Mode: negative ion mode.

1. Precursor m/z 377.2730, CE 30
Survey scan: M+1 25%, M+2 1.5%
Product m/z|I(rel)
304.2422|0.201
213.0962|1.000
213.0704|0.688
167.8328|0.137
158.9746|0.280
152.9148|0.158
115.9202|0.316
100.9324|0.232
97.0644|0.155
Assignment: Not annotated. RT = 758 s

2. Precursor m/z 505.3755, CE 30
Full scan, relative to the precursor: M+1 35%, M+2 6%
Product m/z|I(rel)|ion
445.3544|1.000|C25H49O6- (C2H4O2 lost)
331.2675|0.078|
317.9230|0.041|
156.0110|0.041|
Assignment: Composition C27H53O8-; not identified further. RT = 758 s

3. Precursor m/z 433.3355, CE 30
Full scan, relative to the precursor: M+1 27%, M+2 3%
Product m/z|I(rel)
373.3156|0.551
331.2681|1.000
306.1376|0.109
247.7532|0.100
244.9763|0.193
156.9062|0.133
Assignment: Unknown. RT = 759 s

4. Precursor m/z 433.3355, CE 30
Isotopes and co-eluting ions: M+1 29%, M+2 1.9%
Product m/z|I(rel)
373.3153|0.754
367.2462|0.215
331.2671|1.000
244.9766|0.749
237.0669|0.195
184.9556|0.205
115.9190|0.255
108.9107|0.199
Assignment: Unknown. RT = 761 s

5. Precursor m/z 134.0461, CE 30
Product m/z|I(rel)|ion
134.0462|1.000|C4H8NO4- (precursor)
118.8669|0.014|
107.0352|0.262|C3H7O4- (HCN lost)
92.0241|0.071|
79.0112|0.012|
72.0636|0.013|
Assignment: Composition C4H8NO4-; not identified further. RT = 762 s

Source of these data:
Organism or sample type: Homo sapiens
Acquired on: Thermo Q Exactive HF hybrid Orbitrap
Material: iPSC-derived cardiomyocytes
Method: reversed phase C18, negative mode
Treatment: fatty acid supplementation
Time: 12 days
Genotype: wild type
Mass range: lowmz
Dataset: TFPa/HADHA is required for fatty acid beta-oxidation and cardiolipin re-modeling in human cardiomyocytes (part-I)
